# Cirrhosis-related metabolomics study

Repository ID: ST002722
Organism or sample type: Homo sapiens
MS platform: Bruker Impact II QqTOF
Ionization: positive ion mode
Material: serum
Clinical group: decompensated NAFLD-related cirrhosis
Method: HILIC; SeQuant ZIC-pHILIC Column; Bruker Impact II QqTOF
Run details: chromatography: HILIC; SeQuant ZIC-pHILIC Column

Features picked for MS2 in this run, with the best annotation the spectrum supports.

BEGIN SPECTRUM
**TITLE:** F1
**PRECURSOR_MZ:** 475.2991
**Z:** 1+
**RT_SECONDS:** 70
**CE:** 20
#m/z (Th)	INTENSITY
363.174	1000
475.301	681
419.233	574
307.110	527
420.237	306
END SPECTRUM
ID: Likely formula C28H43O4P ([M+H]+, ion C28H44O4P+). Class: Organic phosphoric acids and derivatives. (p = 0.91).
Peaks:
  307.110 C16H20O4P+
  363.174 C20H28O4P+
  419.233 C24H36O4P+ loss of C4H8
  475.301 precursor
Structure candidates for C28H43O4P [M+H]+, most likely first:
  bis(2,4-ditert-butylphenyl) hydrogen phosphate, CC(C)(C)c1ccc(OP(=O)(O)Oc2ccc(C(C)(C)C)cc2C(C)(C)C)c(C(C)(C)C)c1, p=43%
  bis(3,5-ditert-butylphenyl) hydrogen phosphate, CC(C)(C)c1cc(OP(=O)(O)Oc2cc(C(C)(C)C)cc(C(C)(C)C)c2)cc(C(C)(C)C)c1, p=7%
  bis(3,5-ditert-butyl-4-hydroxyphenyl)phosphinic acid, CC(C)(C)c1cc(P(=O)(O)c2cc(C(C)(C)C)c(O)c(C(C)(C)C)c2)cc(C(C)(C)C)c1O, p=6%
  bis(2,6-ditert-butylphenyl) hydrogen phosphate, CC(C)(C)c1cccc(C(C)(C)C)c1OP(=O)(O)Oc1c(C(C)(C)C)cccc1C(C)(C)C, p=5%
  bis(2,3-ditert-butylphenyl) hydrogen phosphate, CC(C)(C)c1cccc(OP(=O)(O)Oc2cccc(C(C)(C)C)c2C(C)(C)C)c1C(C)(C)C, p=4%
  other, p=35%

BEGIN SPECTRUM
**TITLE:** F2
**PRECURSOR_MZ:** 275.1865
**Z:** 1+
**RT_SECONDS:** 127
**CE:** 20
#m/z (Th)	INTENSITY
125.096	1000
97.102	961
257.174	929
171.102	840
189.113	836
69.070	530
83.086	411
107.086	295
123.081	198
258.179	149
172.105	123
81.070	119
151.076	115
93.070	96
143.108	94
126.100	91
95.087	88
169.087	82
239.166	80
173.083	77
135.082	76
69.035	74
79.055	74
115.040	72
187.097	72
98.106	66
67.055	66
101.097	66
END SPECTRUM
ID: Likely formula C14H26O5 ([M+H]+, ion C14H27O5+). Class: Hydroxy acids and derivatives. (p = 0.98).
Peaks:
  67.055 C5H7+
  69.035 C4H5O+
  69.070 C5H9+
  79.055 C6H7+
  81.070 C6H9+
  83.086 C6H11+
  93.070 C7H9+
  95.087 C7H11+
  97.102 C7H13+
  101.097 C6H13O+
  107.086 C8H11+
  115.040 C5H7O3+
  123.081 C8H11O+
  125.096 C8H13O+
  143.108 C8H15O2+
  151.076 C9H11O2+
  171.102 C9H15O3+
  173.083 C8H13O4+
  187.097 C9H15O4+ loss of C5H12O
  189.113 C9H17O4+ loss of C5H10O
  239.166 C14H23O3+ loss of 2 H2O
  257.174 C14H25O4+ loss of H2O
Structure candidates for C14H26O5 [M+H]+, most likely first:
  neopentyl glycol azelate, CC(C)(CO)COC(=O)CCCCCCCC(=O)O, p=30%
  9-(5-hydroxypentoxy)-9-oxononanoic acid, O=C(O)CCCCCCCC(=O)OCCCCCO, p=9%
  other, p=61%

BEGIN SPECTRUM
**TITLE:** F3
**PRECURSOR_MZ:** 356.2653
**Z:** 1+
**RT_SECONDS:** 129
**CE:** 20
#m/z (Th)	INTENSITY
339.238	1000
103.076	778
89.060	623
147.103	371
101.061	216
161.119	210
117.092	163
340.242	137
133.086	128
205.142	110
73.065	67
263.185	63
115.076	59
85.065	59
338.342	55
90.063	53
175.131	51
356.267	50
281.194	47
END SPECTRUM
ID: Likely formula C16H34O7 ([M+NH4]+, ion C16H38NO7+). Class: Organooxygen compounds. (p = 0.96).
Peaks:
  73.065 C4H9O+
  85.065 C5H9O+
  89.060 C4H9O2+
  101.061 C5H9O2+
  103.076 C5H11O2+
  115.076 C6H11O2+
  117.092 C6H13O2+
  133.086 C6H13O3+
  147.103 C7H15O3+
  161.119 C8H17O3+
  263.185 C13H27O5+ loss of C3H11NO2
  339.238 C16H35O7+ loss of NH3
  356.267 precursor
Structure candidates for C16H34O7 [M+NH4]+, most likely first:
  OCCCOCCCOCCCOCCCOCCOCCO (in silico), p=7%
  CC(O)COC(C)COC(C)COC(C)COCCOCCO, p=4%
  other, p=89%

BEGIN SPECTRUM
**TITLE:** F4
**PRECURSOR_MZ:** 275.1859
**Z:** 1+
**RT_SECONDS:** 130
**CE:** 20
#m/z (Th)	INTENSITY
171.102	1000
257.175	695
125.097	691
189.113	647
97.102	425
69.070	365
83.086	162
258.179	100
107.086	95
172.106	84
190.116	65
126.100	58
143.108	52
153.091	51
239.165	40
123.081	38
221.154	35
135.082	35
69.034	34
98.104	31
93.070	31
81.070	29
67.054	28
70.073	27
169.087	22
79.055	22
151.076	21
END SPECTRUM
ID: Likely formula C14H26O5 ([M+H]+, ion C14H27O5+). Class: Hydroxy acids and derivatives. (p = 0.99).
Peaks:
  69.070 C5H9+
  83.086 C6H11+
  97.102 C7H13+
  107.086 C8H11+
  125.097 C8H13O+
  143.108 C8H15O2+
  171.102 C9H15O3+
  189.113 C9H17O4+ loss of C5H10O
  257.175 C14H25O4+ loss of H2O
Structure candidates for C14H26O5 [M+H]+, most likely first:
  neopentyl glycol azelate, CC(C)(CO)COC(=O)CCCCCCCC(=O)O, p=30%
  9-(5-hydroxypentoxy)-9-oxononanoic acid, O=C(O)CCCCCCCC(=O)OCCCCCO, p=9%
  other, p=61%

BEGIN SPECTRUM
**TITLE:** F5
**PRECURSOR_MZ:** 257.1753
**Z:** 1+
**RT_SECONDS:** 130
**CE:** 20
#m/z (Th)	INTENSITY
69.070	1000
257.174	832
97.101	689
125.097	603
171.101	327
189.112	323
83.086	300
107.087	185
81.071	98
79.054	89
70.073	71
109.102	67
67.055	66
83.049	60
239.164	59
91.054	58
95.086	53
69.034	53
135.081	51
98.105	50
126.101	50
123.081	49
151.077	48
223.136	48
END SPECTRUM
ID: Composition C14H25O4+; not identified further. (p = 1.00).
Peaks:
  67.055 C5H7+
  69.034 C4H5O+
  69.070 C5H9+
  79.054 C6H7+
  81.071 C6H9+
  83.049 C5H7O+
  83.086 C6H11+
  91.054 C7H7+
  95.086 C7H11+
  97.101 C7H13+
  107.087 C8H11+
  109.102 C8H13+
  123.081 C8H11O+
  125.097 C8H13O+
  135.081 C9H11O+
  171.101 C9H15O3+ loss of C5H10O
  189.112 C9H17O4+ loss of C5H8
  239.164 C14H23O3+ loss of H2O
  257.174 precursor

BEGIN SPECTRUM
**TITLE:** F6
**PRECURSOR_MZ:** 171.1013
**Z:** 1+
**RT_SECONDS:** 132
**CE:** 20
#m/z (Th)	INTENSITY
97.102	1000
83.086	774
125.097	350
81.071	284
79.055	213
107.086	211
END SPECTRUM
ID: Composition C9H15O3+; not identified further. (p = 1.00).
Peaks:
  79.055 C6H7+ loss of C3H8O3
  81.071 C6H9+ loss of C3H6O3
  83.086 C6H11+ loss of C3H4O3
  97.102 C7H13+ loss of C2H2O3
  107.086 C8H11+ loss of CH2O2 + H2O
  125.097 C8H13O+ loss of CH2O2

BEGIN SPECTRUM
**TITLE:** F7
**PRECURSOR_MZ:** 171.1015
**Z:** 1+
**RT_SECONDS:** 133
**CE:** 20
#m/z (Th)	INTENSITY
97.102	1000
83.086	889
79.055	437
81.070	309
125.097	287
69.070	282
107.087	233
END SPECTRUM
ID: Composition C9H15O3+; not identified further. (p = 1.00).
Peaks:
  69.070 C5H9+
  79.055 C6H7+ loss of C3H8O3
  81.070 C6H9+ loss of C3H6O3
  83.086 C6H11+ loss of C3H4O3
  97.102 C7H13+ loss of C2H2O3
  107.087 C8H11+ loss of CH2O2 + H2O
  125.097 C8H13O+ loss of CH2O2

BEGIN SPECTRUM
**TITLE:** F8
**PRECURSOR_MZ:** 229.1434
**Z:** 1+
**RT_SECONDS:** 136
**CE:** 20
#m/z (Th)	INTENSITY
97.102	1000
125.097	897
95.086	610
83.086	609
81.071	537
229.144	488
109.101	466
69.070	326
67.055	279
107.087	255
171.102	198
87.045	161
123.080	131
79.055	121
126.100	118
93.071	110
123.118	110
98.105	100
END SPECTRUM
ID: Composition C12H21O4+; not identified further. (p = 0.98).
Peaks:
  67.055 C5H7+
  69.070 C5H9+
  79.055 C6H7+
  81.071 C6H9+
  83.086 C6H11+
  87.045 C4H7O2+
  93.071 C7H9+
  95.086 C7H11+
  97.102 C7H13+
  107.087 C8H11+
  109.101 C8H13+
  123.080 C8H11O+
  123.118 C9H15+
  125.097 C8H13O+
  171.102 C9H15O3+ loss of C3H6O
  229.144 precursor

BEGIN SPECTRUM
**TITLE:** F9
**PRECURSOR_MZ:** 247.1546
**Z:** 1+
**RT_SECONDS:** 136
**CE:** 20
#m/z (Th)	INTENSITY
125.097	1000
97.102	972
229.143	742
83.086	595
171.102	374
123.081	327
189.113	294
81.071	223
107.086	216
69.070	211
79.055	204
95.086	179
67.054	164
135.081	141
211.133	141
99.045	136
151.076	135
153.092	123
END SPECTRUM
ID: Likely formula C12H22O5 ([M+H]+, ion C12H23O5+). Class: Hydroxy acids and derivatives. (p = 0.96).
Peaks:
  67.054 C5H7+
  69.070 C5H9+
  79.055 C6H7+
  81.071 C6H9+
  83.086 C6H11+
  95.086 C7H11+
  97.102 C7H13+
  99.045 C5H7O2+
  107.086 C8H11+
  123.081 C8H11O+
  125.097 C8H13O+
  135.081 C9H11O+
  151.076 C9H11O2+ loss of C3H12O3
  153.092 C9H13O2+ loss of C3H10O3
  171.102 C9H15O3+ loss of C3H8O2
  189.113 C9H17O4+ loss of C3H6O
  211.133 C12H19O3+ loss of 2 H2O
  229.143 C12H21O4+ loss of H2O
Structure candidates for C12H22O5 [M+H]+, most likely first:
  9-(3-hydroxypropoxy)-9-oxononanoic acid, O=C(O)CCCCCCCC(=O)OCCCO, p=49%
  9-(2-hydroxypropoxy)-9-oxononanoic acid, CC(O)COC(=O)CCCCCCCC(=O)O, p=15%
  9-(1-hydroxypropan-2-yloxy)-9-oxononanoic acid, CC(CO)OC(=O)CCCCCCCC(=O)O, p=4%
  other, p=32%

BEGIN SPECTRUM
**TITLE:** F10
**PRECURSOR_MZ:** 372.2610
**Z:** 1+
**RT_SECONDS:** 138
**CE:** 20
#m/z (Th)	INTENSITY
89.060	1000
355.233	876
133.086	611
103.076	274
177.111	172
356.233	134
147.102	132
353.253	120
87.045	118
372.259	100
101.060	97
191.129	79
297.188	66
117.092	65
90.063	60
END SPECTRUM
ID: Likely formula C16H34O8 ([M+NH4]+, ion C16H38NO8+). Class: Organooxygen compounds. (p = 0.98).
Peaks:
  87.045 C4H7O2+
  89.060 C4H9O2+
  101.060 C5H9O2+
  103.076 C5H11O2+
  117.092 C6H13O2+
  133.086 C6H13O3+
  147.102 C7H15O3+
  177.111 C8H17O4+
  191.129 C9H19O4+
  355.233 C16H35O8+ loss of NH3
  372.259 precursor
Structure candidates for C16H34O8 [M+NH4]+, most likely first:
  COCCOCCOCCOCCOCCOCCOCCOC, p=30%
  CCOCCOCCOCCOCCOCCOCCOCCO, p=4%
  COCCCOCCOCCOCCOCCOCCOCCO (in silico), p=3%
  other, p=63%

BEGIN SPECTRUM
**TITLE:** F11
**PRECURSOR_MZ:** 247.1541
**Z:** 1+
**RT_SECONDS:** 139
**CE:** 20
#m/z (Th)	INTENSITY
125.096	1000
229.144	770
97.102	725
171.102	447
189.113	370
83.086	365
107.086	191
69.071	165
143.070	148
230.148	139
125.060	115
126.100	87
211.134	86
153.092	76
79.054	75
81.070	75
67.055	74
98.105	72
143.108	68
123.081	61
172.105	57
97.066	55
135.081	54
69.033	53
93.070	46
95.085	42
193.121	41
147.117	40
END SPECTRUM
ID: Likely formula C12H22O5 ([M+H]+, ion C12H23O5+). Class: Hydroxy acids and derivatives. (p = 0.96).
Peaks:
  67.055 C5H7+
  69.033 C4H5O+
  69.071 C5H9+
  79.054 C6H7+
  81.070 C6H9+
  83.086 C6H11+
  93.070 C7H9+
  95.085 C7H11+
  97.066 C6H9O+
  97.102 C7H13+
  107.086 C8H11+
  123.081 C8H11O+
  125.060 C7H9O2+
  125.096 C8H13O+
  135.081 C9H11O+
  143.070 C7H11O3+
  143.108 C8H15O2+
  147.117 C11H15+
  153.092 C9H13O2+ loss of C3H10O3
  171.102 C9H15O3+ loss of C3H8O2
  189.113 C9H17O4+ loss of C3H6O
  193.121 C12H17O2+ loss of 3 H2O
  211.134 C12H19O3+ loss of 2 H2O
  229.144 C12H21O4+ loss of H2O
Structure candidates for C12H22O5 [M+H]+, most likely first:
  9-(3-hydroxypropoxy)-9-oxononanoic acid, O=C(O)CCCCCCCC(=O)OCCCO, p=49%
  9-(2-hydroxypropoxy)-9-oxononanoic acid, CC(O)COC(=O)CCCCCCCC(=O)O, p=15%
  9-(1-hydroxypropan-2-yloxy)-9-oxononanoic acid, CC(CO)OC(=O)CCCCCCCC(=O)O, p=4%
  other, p=32%

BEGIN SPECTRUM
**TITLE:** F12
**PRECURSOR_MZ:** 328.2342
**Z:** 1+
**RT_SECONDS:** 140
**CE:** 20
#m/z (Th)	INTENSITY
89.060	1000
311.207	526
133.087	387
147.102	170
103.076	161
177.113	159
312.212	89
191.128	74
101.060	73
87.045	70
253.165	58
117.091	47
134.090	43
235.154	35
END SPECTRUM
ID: Likely formula C14H30O7 ([M+NH4]+, ion C14H34NO7+). Class: Organooxygen compounds. (p = 0.98).
Peaks:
  87.045 C4H7O2+
  89.060 C4H9O2+
  101.060 C5H9O2+
  103.076 C5H11O2+
  117.091 C6H13O2+
  133.087 C6H13O3+
  147.102 C7H15O3+
  177.113 C8H17O4+
  253.165 C11H25O6+ loss of C3H9NO
  311.207 C14H31O7+ loss of NH3
Structure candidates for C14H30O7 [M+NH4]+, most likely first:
  OCCCOCCOCCOCCOCCOCCCO, p=10%
  OCCCOCCCOCCOCCOCCOCCO (in silico), p=5%
  CC(O)COC(C)COCCOCCOCCOCCO (in silico), p=4%
  other, p=81%
